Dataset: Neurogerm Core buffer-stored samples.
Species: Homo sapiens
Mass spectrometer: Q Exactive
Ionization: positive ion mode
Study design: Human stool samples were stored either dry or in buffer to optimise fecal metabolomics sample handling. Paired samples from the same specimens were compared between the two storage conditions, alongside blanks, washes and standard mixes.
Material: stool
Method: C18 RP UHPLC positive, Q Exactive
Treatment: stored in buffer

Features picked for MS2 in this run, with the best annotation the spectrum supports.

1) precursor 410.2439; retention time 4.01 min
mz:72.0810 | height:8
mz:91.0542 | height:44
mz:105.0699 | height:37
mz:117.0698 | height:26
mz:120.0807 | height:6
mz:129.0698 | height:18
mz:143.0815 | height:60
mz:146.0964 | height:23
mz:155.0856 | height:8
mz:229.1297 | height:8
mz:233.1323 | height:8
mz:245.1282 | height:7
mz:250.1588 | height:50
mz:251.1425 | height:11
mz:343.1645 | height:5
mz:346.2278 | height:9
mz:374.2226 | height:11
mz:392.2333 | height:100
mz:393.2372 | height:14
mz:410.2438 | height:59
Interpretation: Best ion formula, uncertain: C24H32N3O3+.
Fragment ions: 72.0810: C4H10N+; 91.0542: C7H7+; 105.0699: C8H9+; 117.0698: C9H9+; 120.0807: C8H10N+; 129.0698: C10H9+; 143.0815: C6H11N2O2+; 146.0964: C10H12N+; 155.0856: C12H11+; 233.1323: C18H17+ loss of C6H15N3O3; 245.1282: C14H17N2O2+ loss of C10H15NO; 250.1588: C18H20N+ loss of C6H12N2O3; 251.1425: C18H19O+ loss of C6H13N3O2; 346.2278: C23H28N3+ loss of CH2O2 + H2O; 374.2226: C24H28N3O+ loss of 2 H2O; 392.2333: C24H30N3O2+ loss of H2O; 410.2438: C24H32N3O3+ precursor

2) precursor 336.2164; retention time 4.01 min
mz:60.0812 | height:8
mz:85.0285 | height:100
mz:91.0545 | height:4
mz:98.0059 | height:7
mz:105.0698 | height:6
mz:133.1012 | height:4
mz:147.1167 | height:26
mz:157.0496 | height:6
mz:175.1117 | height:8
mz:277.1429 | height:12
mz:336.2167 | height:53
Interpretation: The ion is C19H30NO4+.
Fragment ions: 60.0812: C3H10N+; 85.0285: C4H5O2+; 91.0545: C7H7+; 105.0698: C8H9+; 133.1012: C10H13+; 147.1167: C11H15+ loss of C8H15NO4; 157.0496: C7H9O4+ loss of C12H21N; 175.1117: C12H15O+ loss of C7H15NO3; 277.1429: C16H21O4+ loss of C3H9N; 336.2167: C19H30NO4+ precursor

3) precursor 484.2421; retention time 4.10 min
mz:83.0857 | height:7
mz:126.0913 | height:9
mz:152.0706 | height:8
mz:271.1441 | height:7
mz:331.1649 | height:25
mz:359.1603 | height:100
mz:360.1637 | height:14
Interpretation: The ion is C26H34N3O6+.
Fragment ions: 83.0857: C6H11+; 126.0913: C7H12NO+; 152.0706: C8H10NO2+; 271.1441: C16H19N2O2+; 331.1649: C18H23N2O4+ loss of C8H11NO2; 359.1603: C19H23N2O5+ loss of C7H11NO

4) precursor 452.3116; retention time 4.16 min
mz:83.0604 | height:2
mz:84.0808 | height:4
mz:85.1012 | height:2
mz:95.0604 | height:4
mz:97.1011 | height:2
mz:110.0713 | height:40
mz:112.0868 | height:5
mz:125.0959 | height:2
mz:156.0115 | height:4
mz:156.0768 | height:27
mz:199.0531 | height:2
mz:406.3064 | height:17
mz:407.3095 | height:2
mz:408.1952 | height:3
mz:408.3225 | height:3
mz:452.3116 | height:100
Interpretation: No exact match. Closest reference: FA 18:2 amide of histidine ([M+H]+ 418.3064), shifted by +34.0055 (+H2O2). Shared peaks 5, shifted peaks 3. Ion C24H42N3O5+, neutral C24H41N3O5. Treat the relationship as a lead only.
Fragment ions: 83.0604: C4H7N2+; 95.0604: C5H7N2+; 110.0713: C5H8N3+; 112.0868: C5H10N3+; 156.0768: C6H10N3O2+; 406.3064: C23H40N3O3+ loss of CH2O2; 452.3116: C24H42N3O5+ precursor

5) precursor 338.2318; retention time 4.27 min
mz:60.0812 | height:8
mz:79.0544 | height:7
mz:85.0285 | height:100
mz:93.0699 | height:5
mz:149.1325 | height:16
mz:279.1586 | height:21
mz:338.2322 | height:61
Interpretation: Level 3: CAR 12:3 | C19H31NO4 | [M+H]+.
Fragment ions: 60.0812: C3H10N+; 79.0544: C6H7+; 85.0285: C4H5O2+; 93.0699: C7H9+; 149.1325: C11H17+ loss of C8H15NO4; 279.1586: C16H23O4+ loss of C3H9N; 338.2322: C19H32NO4+ precursor

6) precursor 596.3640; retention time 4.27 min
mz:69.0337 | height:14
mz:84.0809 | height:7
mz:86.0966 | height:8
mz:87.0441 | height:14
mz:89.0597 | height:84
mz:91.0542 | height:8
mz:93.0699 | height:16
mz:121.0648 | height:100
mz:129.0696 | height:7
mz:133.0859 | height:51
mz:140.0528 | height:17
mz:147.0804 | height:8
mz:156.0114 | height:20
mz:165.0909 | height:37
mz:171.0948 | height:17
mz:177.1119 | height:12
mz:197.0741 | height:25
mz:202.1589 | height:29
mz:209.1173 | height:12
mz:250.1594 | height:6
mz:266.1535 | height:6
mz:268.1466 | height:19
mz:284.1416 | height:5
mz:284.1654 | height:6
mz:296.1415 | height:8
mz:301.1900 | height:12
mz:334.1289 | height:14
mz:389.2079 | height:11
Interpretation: The ion is C28H54NO12+.
Fragment ions: 69.0337: C4H5O+; 87.0441: C4H7O2+; 89.0597: C4H9O2+; 91.0542: C7H7+; 93.0699: C7H9+; 121.0648: C8H9O+; 129.0696: C10H9+; 133.0859: C6H13O3+; 147.0804: C10H11O+; 165.0909: C10H13O2+; 177.1119: C8H17O4+; 202.1589: C14H20N+; 209.1173: C12H17O3+; 250.1594: C18H20N+; 266.1535: C18H20NO+; 268.1466: C18H20O2+•; 284.1654: C18H22NO2+

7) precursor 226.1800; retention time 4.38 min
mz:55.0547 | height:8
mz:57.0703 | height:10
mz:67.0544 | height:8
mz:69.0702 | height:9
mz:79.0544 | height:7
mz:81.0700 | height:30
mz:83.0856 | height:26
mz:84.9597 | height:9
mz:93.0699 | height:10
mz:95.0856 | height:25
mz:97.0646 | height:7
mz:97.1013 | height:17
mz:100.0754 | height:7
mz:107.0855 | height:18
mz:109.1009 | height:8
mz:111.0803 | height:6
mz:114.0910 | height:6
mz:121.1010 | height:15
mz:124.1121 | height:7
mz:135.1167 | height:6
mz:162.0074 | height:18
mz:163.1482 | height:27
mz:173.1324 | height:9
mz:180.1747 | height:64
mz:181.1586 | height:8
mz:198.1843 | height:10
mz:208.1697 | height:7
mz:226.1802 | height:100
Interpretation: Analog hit: FA 13:1;O2 | [M+H-H2O]+ | delta -0.9840 | +HN -O. (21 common, 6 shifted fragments) That gives C13H24NO2+. Most simply O replaced by NH (such as acid to amide), position undetermined. The formula is firmer than the structure.
Fragment ions: 55.0547: C4H7+ loss of C9H17NO2; 57.0703: C4H9+ loss of C9H15NO2; 67.0544: C5H7+ loss of C8H17NO2; 69.0702: C5H9+ loss of C8H15NO2; 79.0544: C6H7+ loss of C7H17NO2; 81.0700: C6H9+ loss of C7H15NO2; 83.0856: C6H11+ loss of C7H13NO2; 93.0699: C7H9+ loss of C6H15NO2; 95.0856: C7H11+ loss of C6H13NO2; 97.0646: C6H9O+ loss of C7H15NO; 97.1013: C7H13+ loss of C6H11NO2; 100.0754: C5H10NO+ loss of C8H14O; 107.0855: C8H11+ loss of C5H13NO2; 109.1009: C8H13+ loss of C5H11NO2; 111.0803: C7H11O+ loss of C6H13NO; 114.0910: C6H12NO+ loss of C7H12O; 121.1010: C9H13+ loss of C4H11NO2; 124.1121: C8H14N+ loss of C5H10O2; 135.1167: C10H15+ loss of C3H9NO2; 163.1482: C12H19+ loss of CH5NO2; 180.1747: C12H22N+ loss of CH2O2; 181.1586: C12H21O+ loss of CH3NO; 226.1802: C13H24NO2+ precursor

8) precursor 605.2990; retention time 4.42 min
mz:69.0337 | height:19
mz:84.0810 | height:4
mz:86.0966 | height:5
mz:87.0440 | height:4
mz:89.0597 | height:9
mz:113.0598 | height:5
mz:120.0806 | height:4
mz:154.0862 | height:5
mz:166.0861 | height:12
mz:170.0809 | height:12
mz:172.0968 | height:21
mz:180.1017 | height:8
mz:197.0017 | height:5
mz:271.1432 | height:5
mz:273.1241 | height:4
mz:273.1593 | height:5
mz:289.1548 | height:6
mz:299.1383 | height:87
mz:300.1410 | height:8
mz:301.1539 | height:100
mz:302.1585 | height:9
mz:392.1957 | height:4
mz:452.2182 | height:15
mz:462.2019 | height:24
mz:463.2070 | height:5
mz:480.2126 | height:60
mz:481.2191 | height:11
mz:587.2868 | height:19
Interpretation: Ion C33H41N4O7+, likely [M+H]+ of C33H40N4O7; structure open.
Fragment ions: 69.0337: C4H5O+; 84.0810: C5H10N+; 86.0966: C5H12N+; 87.0440: C4H7O2+; 113.0598: C6H9O2+; 120.0806: C8H10N+; 154.0862: C8H12NO2+; 166.0861: C9H12NO2+; 170.0809: C8H12NO3+; 172.0968: C8H14NO3+; 180.1017: C10H14NO2+; 271.1432: C16H19N2O2+; 273.1241: C15H17N2O3+; 273.1593: C16H21N2O2+; 289.1548: C16H21N2O3+; 299.1383: C17H19N2O3+; 301.1539: C17H21N2O3+; 392.1957: C23H26N3O3+; 452.2182: C25H30N3O5+ loss of C8H11NO2; 462.2019: C26H28N3O5+ loss of C7H13NO2; 480.2126: C26H30N3O6+ loss of C7H11NO; 481.2191: C26H31N3O6+•; 587.2868: C33H39N4O6+ loss of H2O

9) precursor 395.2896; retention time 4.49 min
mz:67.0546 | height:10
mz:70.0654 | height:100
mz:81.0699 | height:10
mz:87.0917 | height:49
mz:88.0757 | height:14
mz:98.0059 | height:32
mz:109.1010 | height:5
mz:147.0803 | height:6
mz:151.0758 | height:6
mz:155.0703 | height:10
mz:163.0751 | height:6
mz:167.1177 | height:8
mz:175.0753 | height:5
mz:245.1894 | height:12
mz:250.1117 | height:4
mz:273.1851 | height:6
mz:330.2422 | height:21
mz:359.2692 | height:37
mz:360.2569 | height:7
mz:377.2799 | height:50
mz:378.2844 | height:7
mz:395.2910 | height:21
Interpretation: Ion C22H39N2O4+, likely [M+H]+ of C22H38N2O4; structure open.
Fragment ions: 67.0546: C5H7+; 70.0654: C4H8N+; 81.0699: C6H9+; 87.0917: C4H11N2+; 88.0757: C4H10NO+; 109.1010: C8H13+; 147.0803: C10H11O+; 151.0758: C9H11O2+; 155.0703: C8H11O3+; 163.0751: C10H11O2+; 167.1177: C9H15N2O+; 175.0753: C11H11O2+; 245.1894: C17H25O+ loss of C5H14N2O3; 330.2422: C21H32NO2+ loss of CH7NO2; 359.2692: C22H35N2O2+ loss of 2 H2O; 377.2799: C22H37N2O3+ loss of H2O; 395.2910: C22H39N2O4+ precursor

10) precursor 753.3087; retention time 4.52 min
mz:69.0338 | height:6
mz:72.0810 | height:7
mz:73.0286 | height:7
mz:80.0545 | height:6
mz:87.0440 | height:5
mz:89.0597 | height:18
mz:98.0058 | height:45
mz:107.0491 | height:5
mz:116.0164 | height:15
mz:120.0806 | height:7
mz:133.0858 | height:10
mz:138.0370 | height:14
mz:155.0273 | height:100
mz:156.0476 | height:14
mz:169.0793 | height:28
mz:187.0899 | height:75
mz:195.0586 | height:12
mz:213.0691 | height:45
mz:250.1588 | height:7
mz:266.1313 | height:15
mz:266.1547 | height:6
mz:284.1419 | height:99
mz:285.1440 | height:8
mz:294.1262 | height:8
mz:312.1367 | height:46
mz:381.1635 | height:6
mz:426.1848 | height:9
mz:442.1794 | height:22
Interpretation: Ion C37H49N6O7S2+, likely [M+H]+ of C37H48N6O7S2; structure open. Class: Carboxylic acids and derivatives.
Fragment ions: 69.0338: C4H5O+; 72.0810: C4H10N+; 73.0286: C3H5O2+; 87.0440: C4H7O2+; 98.0058: C4H4NS+; 107.0491: C7H7O+; 116.0164: C4H6NOS+; 120.0806: C8H10N+; 138.0370: C7H8NS+; 155.0273: C6H7N2OS+; 156.0476: C7H10NOS+; 169.0793: C8H13N2S+; 187.0899: C8H15N2OS+; 195.0586: C9H11N2OS+; 266.1313: C13H20N3OS+; 284.1419: C13H22N3O2S+; 294.1262: C14H20N3O2S+; 312.1367: C14H22N3O3S+

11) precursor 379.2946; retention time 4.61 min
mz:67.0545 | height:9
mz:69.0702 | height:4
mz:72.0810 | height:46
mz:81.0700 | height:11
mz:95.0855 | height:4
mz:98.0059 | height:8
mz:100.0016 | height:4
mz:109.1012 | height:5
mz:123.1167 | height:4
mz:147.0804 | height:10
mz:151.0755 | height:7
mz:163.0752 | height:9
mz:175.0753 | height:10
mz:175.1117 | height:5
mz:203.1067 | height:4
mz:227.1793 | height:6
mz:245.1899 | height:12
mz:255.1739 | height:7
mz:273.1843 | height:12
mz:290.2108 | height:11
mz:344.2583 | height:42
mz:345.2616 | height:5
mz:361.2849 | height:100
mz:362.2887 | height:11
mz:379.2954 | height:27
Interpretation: Ion C22H39N2O3+, likely [M+H]+ of C22H38N2O3; structure open.
Fragment ions: 67.0545: C5H7+; 69.0702: C5H9+; 72.0810: C4H10N+; 81.0700: C6H9+; 95.0855: C7H11+; 109.1012: C8H13+; 123.1167: C9H15+; 147.0804: C10H11O+; 151.0755: C9H11O2+; 163.0752: C10H11O2+; 175.0753: C11H11O2+; 175.1117: C12H15O+; 203.1067: C13H15O2+ loss of C9H24N2O; 245.1899: C17H25O+ loss of C5H14N2O2; 290.2108: C18H28NO2+ loss of C4H11NO; 344.2583: C22H34NO2+ loss of H2O + NH3; 361.2849: C22H37N2O2+ loss of H2O; 379.2954: C22H39N2O3+ precursor

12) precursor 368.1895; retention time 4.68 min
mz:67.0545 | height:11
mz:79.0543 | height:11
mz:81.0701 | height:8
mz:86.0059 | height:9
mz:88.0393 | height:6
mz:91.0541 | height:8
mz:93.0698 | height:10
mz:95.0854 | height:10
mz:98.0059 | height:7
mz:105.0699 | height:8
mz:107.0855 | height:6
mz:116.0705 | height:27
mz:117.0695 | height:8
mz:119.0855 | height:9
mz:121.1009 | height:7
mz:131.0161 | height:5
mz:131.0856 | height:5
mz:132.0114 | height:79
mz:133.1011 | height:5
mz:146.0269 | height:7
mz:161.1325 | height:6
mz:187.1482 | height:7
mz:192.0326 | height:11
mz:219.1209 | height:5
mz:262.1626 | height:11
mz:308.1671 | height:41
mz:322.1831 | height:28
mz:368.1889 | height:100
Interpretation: Ion C19H30NO4S+, likely [M+H]+ of C19H29NO4S; structure open.
Fragment ions: 67.0545: C5H7+; 79.0543: C6H7+; 81.0701: C6H9+; 86.0059: C3H4NS+; 88.0393: C3H6NO2+; 91.0541: C7H7+; 93.0698: C7H9+; 95.0854: C7H11+; 98.0059: C4H4NS+; 105.0699: C8H9+; 107.0855: C8H11+; 116.0705: C5H10NO2+; 117.0695: C9H9+; 119.0855: C9H11+; 121.1009: C9H13+; 131.0161: C5H7O2S+; 131.0856: C10H11+; 132.0114: C4H6NO2S+; 133.1011: C10H13+; 146.0269: C5H8NO2S+; 161.1325: C12H17+; 187.1482: C14H19+ loss of C5H11NO4S; 192.0326: C6H10NO4S+ loss of C13H20; 219.1209: C14H19S+ loss of C5H11NO4; 262.1626: C16H24NS+ loss of C3H6O4; 308.1671: C17H26NO2S+ loss of C2H4O2; 322.1831: C18H28NO2S+ loss of CH2O2; 368.1889: C19H30NO4S+ precursor

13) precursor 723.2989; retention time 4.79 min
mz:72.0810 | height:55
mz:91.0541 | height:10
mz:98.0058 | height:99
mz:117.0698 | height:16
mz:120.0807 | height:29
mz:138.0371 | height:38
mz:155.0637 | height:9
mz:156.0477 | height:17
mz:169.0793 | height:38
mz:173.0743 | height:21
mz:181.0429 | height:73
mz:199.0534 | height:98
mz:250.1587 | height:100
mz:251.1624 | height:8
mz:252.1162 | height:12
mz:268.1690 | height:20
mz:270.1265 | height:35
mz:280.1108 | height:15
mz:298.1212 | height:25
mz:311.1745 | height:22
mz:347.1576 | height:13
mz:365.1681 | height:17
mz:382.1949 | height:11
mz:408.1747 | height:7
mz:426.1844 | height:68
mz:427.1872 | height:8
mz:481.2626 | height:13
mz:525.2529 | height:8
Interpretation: Ion C36H47N6O6S2+, likely [M+H]+ of C36H46N6O6S2; structure open.
Fragment ions: 72.0810: C4H10N+; 91.0541: C7H7+; 98.0058: C4H4NS+; 117.0698: C9H9+; 120.0807: C8H10N+; 138.0371: C7H8NS+; 155.0637: C7H11N2S+; 156.0477: C7H10NOS+; 169.0793: C8H13N2S+; 173.0743: C7H13N2OS+; 181.0429: C8H9N2OS+; 252.1162: C12H18N3OS+; 280.1108: C13H18N3O2S+; 298.1212: C13H20N3O3S+
Structure candidates for C36H46N6O6S2 [M+H]+, most likely first: CC(C)c1nc(CN(O)C(=O)NC(C(=O)NC(Cc2ccccc2)CC(O)C(Cc2ccccc2)NC(=O)OCc2cncs2)C(C)C)cs1: 22%; CC(C)C(NC(=O)NCc1csc(C(C)(C)O)n1)C(=O)NC(Cc1ccccc1)CC(O)C(Cc1ccccc1)NC(=O)OCc1cncs1 (in silico): 14%; other: 64%

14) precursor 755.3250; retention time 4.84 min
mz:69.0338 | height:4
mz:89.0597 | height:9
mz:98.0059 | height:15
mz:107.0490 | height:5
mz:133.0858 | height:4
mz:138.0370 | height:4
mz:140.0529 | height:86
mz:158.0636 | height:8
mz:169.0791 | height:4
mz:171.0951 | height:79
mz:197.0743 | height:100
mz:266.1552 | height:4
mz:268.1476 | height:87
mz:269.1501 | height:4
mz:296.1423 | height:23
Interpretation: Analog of Ritonavir (CC(C)c1nc(CN(C)C(=O)NC(C(=O)NC(Cc2ccccc2)CC(O)C(Cc2ccccc2)NC(=O)OCc2cncs2)C(C)C)cs1); mass difference +34.0055, +H2O2. (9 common, 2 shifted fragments) Likely C37H50N6O7S2, observed as [M+H]+. Probably two hydroxyls across a double bond; the site is not known. The link is tentative.
Fragment ions: 98.0059: C4H4NS+; 140.0529: C7H10NS+; 169.0791: C8H13N2S+; 171.0951: C8H15N2S+; 197.0743: C9H13N2OS+; 268.1476: C13H22N3OS+

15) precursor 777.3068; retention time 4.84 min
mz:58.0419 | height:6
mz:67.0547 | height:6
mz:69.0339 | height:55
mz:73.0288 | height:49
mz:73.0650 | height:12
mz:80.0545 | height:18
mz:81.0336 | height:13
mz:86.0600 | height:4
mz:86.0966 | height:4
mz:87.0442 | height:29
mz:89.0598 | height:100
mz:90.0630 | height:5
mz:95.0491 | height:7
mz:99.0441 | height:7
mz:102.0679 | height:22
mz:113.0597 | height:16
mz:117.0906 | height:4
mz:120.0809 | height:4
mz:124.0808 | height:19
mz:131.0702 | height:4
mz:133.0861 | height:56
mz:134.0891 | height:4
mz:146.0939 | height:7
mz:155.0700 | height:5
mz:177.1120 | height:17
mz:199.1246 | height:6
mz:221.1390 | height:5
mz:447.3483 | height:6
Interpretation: Ion C37H50N6NaO7S2+, likely [M+Na]+ of C37H50N6O7S2; structure open. This ion alone may not settle the call.
Fragment ions: 67.0547: C5H7+; 69.0339: C4H5O+; 73.0288: C3H5O2+; 73.0650: C4H9O+; 81.0336: C5H5O+; 86.0600: C4H8NO+; 86.0966: C5H12N+; 87.0442: C4H7O2+; 95.0491: C6H7O+; 99.0441: C5H7O2+; 113.0597: C6H9O2+; 117.0906: C6H13O2+; 120.0809: C8H10N+; 131.0702: C6H11O3+; 146.0939: C8H13NNa+; 155.0700: C8H11O3+; 199.1246: C8H20N2NaS+

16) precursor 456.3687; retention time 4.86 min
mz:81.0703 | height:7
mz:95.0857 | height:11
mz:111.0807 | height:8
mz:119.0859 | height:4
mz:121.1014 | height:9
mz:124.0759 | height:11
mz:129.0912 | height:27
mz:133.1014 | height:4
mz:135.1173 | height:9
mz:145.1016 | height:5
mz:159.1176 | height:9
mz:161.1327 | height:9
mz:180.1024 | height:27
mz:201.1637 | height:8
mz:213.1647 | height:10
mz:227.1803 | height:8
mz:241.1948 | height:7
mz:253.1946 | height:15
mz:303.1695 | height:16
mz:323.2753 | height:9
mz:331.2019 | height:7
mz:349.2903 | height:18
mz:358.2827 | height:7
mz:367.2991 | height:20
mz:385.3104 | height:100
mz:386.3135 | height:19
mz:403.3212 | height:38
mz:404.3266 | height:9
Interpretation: The ion is C26H50NO5+. Class: Steroids and steroid derivatives.
Fragment ions: 81.0703: C6H9+; 95.0857: C7H11+; 111.0807: C7H11O+; 119.0859: C9H11+; 121.1014: C9H13+; 129.0912: C7H13O2+; 133.1014: C10H13+; 135.1173: C10H15+; 145.1016: C11H13+; 159.1176: C12H15+; 161.1327: C12H17+; 180.1024: C10H14NO2+; 201.1637: C15H21+; 213.1647: C16H21+; 227.1803: C17H23+; 241.1948: C18H25+; 367.2991: C26H39O+ loss of H11NO4; 385.3104: C26H41O2+ loss of H9NO3; 403.3212: C26H43O3+ loss of 2 H2O + NH3

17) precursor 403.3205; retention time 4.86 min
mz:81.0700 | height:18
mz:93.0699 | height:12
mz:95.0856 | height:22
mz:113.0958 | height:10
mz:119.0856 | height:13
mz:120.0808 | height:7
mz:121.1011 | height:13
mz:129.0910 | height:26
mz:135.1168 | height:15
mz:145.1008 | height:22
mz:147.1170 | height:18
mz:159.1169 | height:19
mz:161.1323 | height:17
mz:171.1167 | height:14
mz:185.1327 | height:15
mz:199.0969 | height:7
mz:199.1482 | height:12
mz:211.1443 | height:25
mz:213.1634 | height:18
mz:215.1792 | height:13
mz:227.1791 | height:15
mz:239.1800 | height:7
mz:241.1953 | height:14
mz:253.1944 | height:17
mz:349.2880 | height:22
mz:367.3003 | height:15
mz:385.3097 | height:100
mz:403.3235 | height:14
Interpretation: The ion is C26H43O3+. May be an in-source fragment of 16.
Fragment ions: 81.0700: C6H9+; 93.0699: C7H9+; 95.0856: C7H11+; 113.0958: C7H13O+; 119.0856: C9H11+; 121.1011: C9H13+; 129.0910: C7H13O2+; 135.1168: C10H15+; 145.1008: C11H13+; 147.1170: C11H15+; 159.1169: C12H15+; 161.1323: C12H17+; 171.1167: C13H15+; 185.1327: C14H17+; 199.1482: C15H19+; 213.1634: C16H21+ loss of C10H22O3; 215.1792: C16H23+ loss of C10H20O3; 227.1791: C17H23+ loss of C9H20O3; 241.1953: C18H25+ loss of C8H18O3; 349.2880: C26H37+ loss of 3 H2O; 367.3003: C26H39O+ loss of 2 H2O; 385.3097: C26H41O2+ loss of H2O; 403.3235: C26H43O3+ precursor

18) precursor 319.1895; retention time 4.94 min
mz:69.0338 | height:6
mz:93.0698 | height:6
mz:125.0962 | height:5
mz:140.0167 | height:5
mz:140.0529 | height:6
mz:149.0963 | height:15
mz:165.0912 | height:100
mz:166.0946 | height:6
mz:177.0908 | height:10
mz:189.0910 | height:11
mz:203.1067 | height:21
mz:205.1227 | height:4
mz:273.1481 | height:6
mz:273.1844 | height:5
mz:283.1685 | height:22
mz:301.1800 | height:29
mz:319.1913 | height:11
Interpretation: The ion is C19H27O4+.
Fragment ions: 69.0338: C4H5O+; 93.0698: C7H9+; 125.0962: C8H13O+ loss of C11H14O3; 149.0963: C10H13O+ loss of C9H14O3; 165.0912: C10H13O2+ loss of C9H14O2; 177.0908: C11H13O2+ loss of C8H14O2; 189.0910: C12H13O2+ loss of C7H14O2; 203.1067: C13H15O2+ loss of C6H12O2; 205.1227: C13H17O2+ loss of C6H10O2; 273.1481: C17H21O3+ loss of C2H6O; 273.1844: C18H25O2+ loss of CH2O2; 283.1685: C19H23O2+ loss of 2 H2O; 301.1800: C19H25O3+ loss of H2O; 319.1913: C19H27O4+ precursor

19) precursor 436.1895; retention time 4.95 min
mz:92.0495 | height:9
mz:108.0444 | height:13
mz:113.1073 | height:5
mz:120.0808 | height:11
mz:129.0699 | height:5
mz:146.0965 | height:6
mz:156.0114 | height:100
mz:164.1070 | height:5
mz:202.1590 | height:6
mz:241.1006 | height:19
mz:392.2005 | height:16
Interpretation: Ion C21H30N3O5S+, likely [M+H]+ of C21H29N3O5S; structure open.
Fragment ions: 92.0495: C6H6N+; 108.0444: C6H6NO+; 113.1073: C6H13N2+; 120.0808: C8H10N+; 129.0699: C10H9+; 146.0965: C10H12N+; 156.0114: C6H6NO2S+; 164.1070: C10H14NO+; 202.1590: C14H20N+; 392.2005: C20H30N3O3S+ loss of CO2
Structure candidates for C21H29N3O5S [M+H]+, most likely first: CC(C)CN(CC(O)C(Cc1ccccc1)NC(=O)O)S(=O)(=O)c1ccc(N)cc1: 62%; other: 38%

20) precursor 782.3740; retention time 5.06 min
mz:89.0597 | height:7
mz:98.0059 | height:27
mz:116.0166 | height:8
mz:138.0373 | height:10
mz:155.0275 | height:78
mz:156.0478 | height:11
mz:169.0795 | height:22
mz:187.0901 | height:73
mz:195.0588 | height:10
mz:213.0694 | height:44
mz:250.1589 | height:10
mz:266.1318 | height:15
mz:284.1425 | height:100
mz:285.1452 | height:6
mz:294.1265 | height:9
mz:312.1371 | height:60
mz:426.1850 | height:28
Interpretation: Unknown.

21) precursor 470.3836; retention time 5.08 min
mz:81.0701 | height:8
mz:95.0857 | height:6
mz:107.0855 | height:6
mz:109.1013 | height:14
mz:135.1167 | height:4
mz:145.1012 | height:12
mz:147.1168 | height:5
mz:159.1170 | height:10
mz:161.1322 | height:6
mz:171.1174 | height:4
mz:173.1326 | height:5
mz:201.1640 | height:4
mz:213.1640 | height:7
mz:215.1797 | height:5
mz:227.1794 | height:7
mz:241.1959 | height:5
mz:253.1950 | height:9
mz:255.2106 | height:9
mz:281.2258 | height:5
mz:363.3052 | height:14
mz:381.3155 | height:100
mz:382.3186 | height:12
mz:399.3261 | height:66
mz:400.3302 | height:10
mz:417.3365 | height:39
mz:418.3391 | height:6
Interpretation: Ion C27H52NO5+, likely [M+NH4]+ of C27H48O5; structure open.
Fragment ions: 81.0701: C6H9+; 95.0857: C7H11+; 107.0855: C8H11+; 109.1013: C8H13+; 135.1167: C10H15+; 145.1012: C11H13+; 147.1168: C11H15+; 159.1170: C12H15+; 161.1322: C12H17+; 171.1174: C13H15+; 173.1326: C13H17+; 201.1640: C15H21+; 213.1640: C16H21+; 215.1797: C16H23+; 227.1794: C17H23+; 241.1959: C18H25+; 253.1950: C19H25+; 255.2106: C19H27+; 381.3155: C27H41O+ loss of H11NO4; 399.3261: C27H43O2+ loss of H9NO3; 417.3365: C27H45O3+ loss of 2 H2O + NH3
Structure candidates for C27H48O5 [M+NH4]+, most likely first: 5beta-Bufol, CC(CCCC(C)(O)CO)C1CCC2C3C(O)CC4CC(O)CCC4(C)C3CC(O)C12C: 14%; 5b-Cholestane-3a,7a,12a,24,25-pentol, CC(CCC(O)C(C)(C)O)C1CCC2C3C(O)CC4CC(O)CCC4(C)C3CC(O)C12C: 8%; 5b-Cholestane-3a,7a,12a,23R,25-pentol, CC(CC(O)CC(C)(C)O)C1CCC2C3C(O)CC4CC(O)CCC4(C)C3CC(O)C12C: 5%; 5beta-cholestane-3alpha,7alpha,12alpha,24,26-pentol, CC(CO)C(O)CCC(C)C1CCC2C3C(O)CC4CC(O)CCC4(C)C3CC(O)C12C: 4%; other: 69%

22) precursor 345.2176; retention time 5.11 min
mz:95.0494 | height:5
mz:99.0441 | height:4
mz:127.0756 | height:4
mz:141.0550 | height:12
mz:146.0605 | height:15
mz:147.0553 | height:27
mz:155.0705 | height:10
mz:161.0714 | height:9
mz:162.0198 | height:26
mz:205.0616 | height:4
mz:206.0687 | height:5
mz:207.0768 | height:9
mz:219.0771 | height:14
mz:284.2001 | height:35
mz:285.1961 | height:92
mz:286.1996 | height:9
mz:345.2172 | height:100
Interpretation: Ion C20H29N2O3+, likely [M+H]+ of C20H28N2O3; structure open.
Fragment ions: 95.0494: C6H7O+; 99.0441: C5H7O2+; 127.0756: C7H11O2+; 141.0550: C7H9O3+; 146.0605: C9H8NO+ loss of C11H21NO2; 147.0553: C8H7N2O+ loss of C12H22O2; 155.0705: C8H11O3+ loss of C12H18N2; 161.0714: C9H9N2O+ loss of C11H20O2; 205.0616: C10H9N2O3+ loss of C10H20; 207.0768: C10H11N2O3+ loss of C10H18; 219.0771: C11H11N2O3+ loss of C9H18; 284.2001: C19H26NO+ loss of CH3NO2; 285.1961: C18H25N2O+ loss of C2H4O2; 345.2172: C20H29N2O3+ precursor
